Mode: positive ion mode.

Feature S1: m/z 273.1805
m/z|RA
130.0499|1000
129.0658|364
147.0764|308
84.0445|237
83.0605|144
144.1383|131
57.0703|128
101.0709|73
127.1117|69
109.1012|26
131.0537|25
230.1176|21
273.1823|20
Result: [M+H]+ of C13H24N2O4; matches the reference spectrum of CCCCCCCC(=O)NC(CCC(N)=O)C(=O)O. A positional isomer or stereoisomer could give the same spectrum. RT 3.6 min.
Peak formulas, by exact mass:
57.0703 C4H9+ (piece *CCCC)
83.0605 C4H7N2+
84.0445 C4H6NO+
101.0709 C4H9N2O+
109.1012 C8H13+
127.1117 C8H15O+ (piece *C(=O)CCCCCCC)
129.0658 C5H9N2O2+
130.0499 C5H8NO3+ (piece *C(CCC(N)=O)C(=O)O)
144.1383 C8H18NO+ (piece *NC(=O)CCCCCCC)
147.0764 C5H11N2O3+ (piece *NC(CCC(N)=O)C(=O)O)
273.1823 precursor

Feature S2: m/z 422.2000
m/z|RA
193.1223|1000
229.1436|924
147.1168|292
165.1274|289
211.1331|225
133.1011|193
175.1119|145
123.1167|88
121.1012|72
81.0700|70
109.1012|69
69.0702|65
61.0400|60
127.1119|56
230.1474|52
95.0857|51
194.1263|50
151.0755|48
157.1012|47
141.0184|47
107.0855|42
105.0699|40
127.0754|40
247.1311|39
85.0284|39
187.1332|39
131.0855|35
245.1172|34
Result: Ion C18H32NO10+, likely [M+NH4]+ of C18H28O10; structure open. RT 3.7 min.
Peak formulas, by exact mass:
69.0702 C5H9+
81.0700 C6H9+
95.0857 C7H11+
107.0855 C8H11+
109.1012 C8H13+
121.1012 C9H13+
123.1167 C9H15+
127.1119 C8H15O+
133.1011 C10H13+
141.0184 C6H5O4+
147.1168 C11H15+
151.0755 C9H11O2+
157.1012 C12H13+
165.1274 C11H17O+
175.1119 C12H15O+
193.1223 C12H17O2+
211.1331 C12H19O3+
229.1436 C12H21O4+

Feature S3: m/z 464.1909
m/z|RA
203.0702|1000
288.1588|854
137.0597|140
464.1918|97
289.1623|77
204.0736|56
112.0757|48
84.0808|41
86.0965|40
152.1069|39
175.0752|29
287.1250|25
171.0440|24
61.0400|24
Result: Ion C23H30NO9+, likely [M+H]+ of C23H29NO9; structure open. Likely class: Organooxygen compounds. RT 3.7 min.
Chance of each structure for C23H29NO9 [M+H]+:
COc1cc(C=CC=CC(=O)N2CCCCC2)ccc1OC1OC(C(=O)O)C(O)C(O)C1O (in silico) 0.21
COc1ccc(C=CC=CC(=O)N2CCCCC2)cc1OC1OC(C(=O)O)C(O)C(O)C1O (in silico) 0.03
other 0.76
Peak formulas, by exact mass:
84.0808 C5H10N+
86.0965 C5H12N+
112.0757 C6H10NO+
137.0597 C8H9O2+
203.0702 C12H11O3+
288.1588 C17H22NO3+
464.1918 precursor

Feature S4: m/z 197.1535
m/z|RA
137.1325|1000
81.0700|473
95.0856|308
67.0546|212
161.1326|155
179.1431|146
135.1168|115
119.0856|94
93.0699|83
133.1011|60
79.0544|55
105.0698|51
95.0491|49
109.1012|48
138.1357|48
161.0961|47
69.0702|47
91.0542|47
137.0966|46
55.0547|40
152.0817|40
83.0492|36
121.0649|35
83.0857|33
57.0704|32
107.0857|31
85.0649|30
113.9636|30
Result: Ion formula C12H21O2+; adduct and structure open. RT 3.7 min.
Peak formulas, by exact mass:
55.0547 C4H7+
67.0546 C5H7+
69.0702 C5H9+
79.0544 C6H7+
81.0700 C6H9+
91.0542 C7H7+
93.0699 C7H9+
95.0491 C6H7O+
95.0856 C7H11+
105.0698 C8H9+ (loss of C4H12O2)
109.1012 C8H13+ (loss of C4H8O2)
119.0856 C9H11+ (loss of C3H10O2)
133.1011 C10H13+ (loss of C2H8O2)
135.1168 C10H15+ (loss of C2H6O2)
137.0966 C9H13O+ (loss of C3H8O)
137.1325 C10H17+ (loss of C2H4O2)
161.1326 C12H17+ (loss of 2 H2O)
179.1431 C12H19O+ (loss of H2O)

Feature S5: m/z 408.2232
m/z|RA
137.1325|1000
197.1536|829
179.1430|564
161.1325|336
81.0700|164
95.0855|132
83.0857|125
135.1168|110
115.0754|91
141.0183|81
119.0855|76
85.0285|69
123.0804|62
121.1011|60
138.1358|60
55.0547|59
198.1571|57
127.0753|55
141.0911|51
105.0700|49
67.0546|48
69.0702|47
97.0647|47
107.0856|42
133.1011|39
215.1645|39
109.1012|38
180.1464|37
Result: Ion C18H34NO9+, likely [M+NH4]+ of C18H30O9; structure open. RT 3.7 min.
Peak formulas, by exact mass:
55.0547 C4H7+
67.0546 C5H7+
69.0702 C5H9+
81.0700 C6H9+
83.0857 C6H11+
85.0285 C4H5O2+
95.0855 C7H11+
97.0647 C6H9O+
105.0700 C8H9+
107.0856 C8H11+
115.0754 C6H11O2+
119.0855 C9H11+
121.1011 C9H13+
123.0804 C8H11O+
127.0753 C7H11O2+
135.1168 C10H15+
137.1325 C10H17+
141.0183 C6H5O4+
141.0911 C8H13O2+
161.1325 C12H17+
179.1430 C12H19O+
197.1536 C12H21O2+

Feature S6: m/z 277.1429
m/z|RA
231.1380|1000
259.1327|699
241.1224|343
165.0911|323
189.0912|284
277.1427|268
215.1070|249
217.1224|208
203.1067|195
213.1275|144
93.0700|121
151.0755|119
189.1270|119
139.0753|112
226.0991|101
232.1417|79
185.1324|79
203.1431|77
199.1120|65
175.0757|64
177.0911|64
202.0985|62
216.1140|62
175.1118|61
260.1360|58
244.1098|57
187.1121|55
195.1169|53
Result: Ion formula C16H21O4+; adduct and structure open. RT 3.7 min.
Peak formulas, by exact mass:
93.0700 C7H9+
139.0753 C8H11O2+
151.0755 C9H11O2+
165.0911 C10H13O2+
175.0757 C11H11O2+
175.1118 C12H15O+
177.0911 C11H13O2+
185.1324 C14H17+ (loss of C2H4O4)
187.1121 C13H15O+ (loss of C3H6O3)
189.0912 C12H13O2+ (loss of C4H8O2)
189.1270 C13H17O+ (loss of C3H4O3)
195.1169 C15H15+ (loss of CH6O4)
199.1120 C14H15O+ (loss of C2H6O3)
203.1067 C13H15O2+ (loss of C3H6O2)
203.1431 C14H19O+ (loss of C2H2O3)
213.1275 C15H17O+ (loss of CH2O2 + H2O)
215.1070 C14H15O2+ (loss of C2H6O2)
217.1224 C14H17O2+ (loss of C2H4O2)
226.0991 C15H14O2+•
231.1380 C15H19O2+ (loss of CH2O2)
241.1224 C16H17O2+ (loss of 2 H2O)
259.1327 C16H19O3+ (loss of H2O)
277.1427 precursor

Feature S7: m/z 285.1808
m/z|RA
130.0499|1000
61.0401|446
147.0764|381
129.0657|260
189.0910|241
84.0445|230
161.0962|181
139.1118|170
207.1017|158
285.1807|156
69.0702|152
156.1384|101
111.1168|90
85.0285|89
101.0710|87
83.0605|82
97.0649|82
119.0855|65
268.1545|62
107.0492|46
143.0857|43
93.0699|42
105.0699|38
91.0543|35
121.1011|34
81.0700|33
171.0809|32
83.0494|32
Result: Ion formula C14H25N2O4+; adduct and structure open. RT 3.7 min.
Peak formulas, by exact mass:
69.0702 C5H9+
83.0605 C4H7N2+
84.0445 C4H6NO+
85.0285 C4H5O2+
93.0699 C7H9+
97.0649 C6H9O+
101.0710 C4H9N2O+
107.0492 C7H7O+
111.1168 C8H15+
119.0855 C9H11+
129.0657 C5H9N2O2+
130.0499 C5H8NO3+
139.1118 C9H15O+
143.0857 C11H11+
147.0764 C5H11N2O3+
156.1384 C9H18NO+
161.0962 C11H13O+
189.0910 C12H13O2+ (loss of C2H12N2O2)
207.1017 C12H15O3+ (loss of C2H10N2O)
268.1545 C14H22NO4+ (loss of NH3)
285.1807 precursor

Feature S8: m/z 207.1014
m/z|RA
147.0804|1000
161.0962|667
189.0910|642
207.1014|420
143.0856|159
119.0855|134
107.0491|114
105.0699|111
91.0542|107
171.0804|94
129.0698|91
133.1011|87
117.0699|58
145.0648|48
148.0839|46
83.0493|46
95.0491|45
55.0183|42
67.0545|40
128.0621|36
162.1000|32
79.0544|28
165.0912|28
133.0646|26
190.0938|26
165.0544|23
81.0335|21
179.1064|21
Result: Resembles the [M+H]+ spectrum of 7,8-dihydroxy-3,5,7-trimethyl-8H-isochromen-6-one (CC1=CC2=C(C)C(=O)C(C)(O)C(O)C2=CO1, m/z 223.0965); the precursor differs by -O. 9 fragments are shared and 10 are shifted. Ion C12H15O3+, neutral C12H14O3. Reads as one oxygen fewer (a deoxy form). The formula is firmer than the structure. Co-elutes with S7, which gives this ion as a fragment: possibly formed in the source. RT 3.7 min.
Peak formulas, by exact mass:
55.0183 C3H3O+
79.0544 C6H7+
91.0542 C7H7+
95.0491 C6H7O+
105.0699 C8H9+
107.0491 C7H7O+
117.0699 C9H9+ (loss of C3H6O3)
119.0855 C9H11+ (loss of C3H4O3)
129.0698 C10H9+ (loss of C2H6O3)
133.0646 C9H9O+ (loss of C3H6O2)
133.1011 C10H13+ (loss of C2H2O3)
143.0856 C11H11+ (loss of CH2O2 + H2O)
145.0648 C10H9O+ (loss of C2H6O2)
147.0804 C10H11O+ (loss of C2H4O2)
161.0962 C11H13O+ (loss of CH2O2)
189.0910 C12H13O2+ (loss of H2O)
207.1014 precursor

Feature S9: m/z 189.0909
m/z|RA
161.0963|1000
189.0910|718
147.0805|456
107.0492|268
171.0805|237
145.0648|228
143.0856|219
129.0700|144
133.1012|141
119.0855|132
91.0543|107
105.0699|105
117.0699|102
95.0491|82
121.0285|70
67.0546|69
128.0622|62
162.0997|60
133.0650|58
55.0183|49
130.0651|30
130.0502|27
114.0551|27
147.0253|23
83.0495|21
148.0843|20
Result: Ion formula C12H13O2+; adduct and structure open. RT 3.7 min.
Peak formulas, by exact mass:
55.0183 C3H3O+
67.0546 C5H7+
91.0543 C7H7+ (loss of C5H6O2)
95.0491 C6H7O+ (loss of C6H6O)
105.0699 C8H9+ (loss of C4H4O2)
107.0492 C7H7O+ (loss of C5H6O)
117.0699 C9H9+ (loss of C3H4O2)
119.0855 C9H11+ (loss of C3H2O2)
121.0285 C7H5O2+ (loss of C5H8)
129.0700 C10H9+ (loss of C2H4O2)
133.0650 C9H9O+ (loss of C3H4O)
133.1012 C10H13+ (loss of C2O2)
143.0856 C11H11+ (loss of CH2O2)
145.0648 C10H9O+ (loss of C2H4O)
147.0805 C10H11O+ (loss of C2H2O)
161.0963 C11H13O+ (loss of CO)
171.0805 C12H11O+ (loss of H2O)
189.0910 precursor

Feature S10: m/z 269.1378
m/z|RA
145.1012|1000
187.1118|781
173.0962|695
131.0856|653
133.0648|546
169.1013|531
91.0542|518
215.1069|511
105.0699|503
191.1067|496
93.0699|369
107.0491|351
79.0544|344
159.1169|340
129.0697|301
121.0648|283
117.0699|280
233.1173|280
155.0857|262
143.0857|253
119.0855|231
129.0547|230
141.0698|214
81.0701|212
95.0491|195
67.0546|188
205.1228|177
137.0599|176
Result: Ion formula C14H21O5+; adduct and structure open. RT 3.7 min.
Peak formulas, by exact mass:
67.0546 C5H7+
79.0544 C6H7+
81.0701 C6H9+
91.0542 C7H7+
93.0699 C7H9+
95.0491 C6H7O+
105.0699 C8H9+
107.0491 C7H7O+
117.0699 C9H9+
119.0855 C9H11+
121.0648 C8H9O+
129.0547 C6H9O3+
129.0697 C10H9+
131.0856 C10H11+
133.0648 C9H9O+
137.0599 C8H9O2+
141.0698 C11H9+
143.0857 C11H11+
145.1012 C11H13+
155.0857 C12H11+
159.1169 C12H15+
169.1013 C13H13+
173.0962 C12H13O+ (loss of C2H8O4)
187.1118 C13H15O+ (loss of CH6O4)
191.1067 C12H15O2+ (loss of C2H6O3)
205.1228 C13H17O2+ (loss of CH2O2 + H2O)
215.1069 C14H15O2+ (loss of 3 H2O)
233.1173 C14H17O3+ (loss of 2 H2O)

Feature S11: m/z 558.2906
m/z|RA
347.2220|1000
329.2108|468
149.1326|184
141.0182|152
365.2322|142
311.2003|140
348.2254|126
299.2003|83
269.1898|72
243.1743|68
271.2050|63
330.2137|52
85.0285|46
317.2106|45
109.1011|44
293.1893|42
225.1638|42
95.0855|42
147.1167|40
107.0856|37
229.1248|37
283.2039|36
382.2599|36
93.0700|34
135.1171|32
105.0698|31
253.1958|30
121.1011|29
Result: Ion C27H44NO11+, likely [M+NH4]+ of C27H40O11; structure open. Likely class: Steroids and steroid derivatives. RT 3.7 min.
Chance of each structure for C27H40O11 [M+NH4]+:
CC12CCC(OC3OC(C(=O)O)C(O)C(O)C3O)CC1CCC1C2C(=O)CC2(C)C1CCC2(O)C(=O)CO 0.30
CC12CCC(O)CC1CCC1C2C(=O)CC2(C)C1CCC2(O)C(=O)COC1OC(C(=O)O)C(O)C(O)C1O 0.19
other 0.51
Peak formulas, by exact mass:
85.0285 C4H5O2+
95.0855 C7H11+
109.1011 C8H13+
141.0182 C6H5O4+
147.1167 C11H15+
149.1326 C11H17+
225.1638 C17H21+
243.1743 C17H23O+
269.1898 C19H25O+
271.2050 C19H27O+
293.1893 C21H25O+
299.2003 C20H27O2+
317.2106 C20H29O3+
329.2108 C21H29O3+
347.2220 C21H31O4+
365.2322 C21H33O5+

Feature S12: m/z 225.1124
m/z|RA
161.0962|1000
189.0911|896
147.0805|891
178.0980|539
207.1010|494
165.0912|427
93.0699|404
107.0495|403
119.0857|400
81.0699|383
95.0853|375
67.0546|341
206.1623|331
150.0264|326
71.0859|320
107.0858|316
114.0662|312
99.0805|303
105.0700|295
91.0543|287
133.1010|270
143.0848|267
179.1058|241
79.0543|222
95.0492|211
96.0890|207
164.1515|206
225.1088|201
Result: Ion C12H17O4+, likely [M+H]+ of C12H16O4; structure open. RT 3.7 min.
Peak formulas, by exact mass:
67.0546 C5H7+
71.0859 C5H11+
79.0543 C6H7+
81.0699 C6H9+
91.0543 C7H7+
93.0699 C7H9+
95.0492 C6H7O+
95.0853 C7H11+
99.0805 C6H11O+
105.0700 C8H9+
107.0495 C7H7O+
107.0858 C8H11+
119.0857 C9H11+
133.1010 C10H13+ (loss of C2H4O4)
143.0848 C11H11+ (loss of CH6O4)
147.0805 C10H11O+ (loss of C2H6O3)
161.0962 C11H13O+ (loss of CH2O2 + H2O)
165.0912 C10H13O2+ (loss of C2H4O2)
178.0980 C11H14O2+•
179.1058 C11H15O2+ (loss of CH2O2)
189.0911 C12H13O2+ (loss of 2 H2O)
207.1010 C12H15O3+ (loss of H2O)

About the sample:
Species: Homo sapiens
Acquired on: Q Exactive
Preparation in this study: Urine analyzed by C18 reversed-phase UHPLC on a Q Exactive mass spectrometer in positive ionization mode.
Run details: clinical group: healthy; material: urine; method: C18 RP-UHPLC positive mode, Q Exactive
Title: SEED Grants - - Urine
Keywords: GNPS, Urine, SEED Grants, Metabolomics
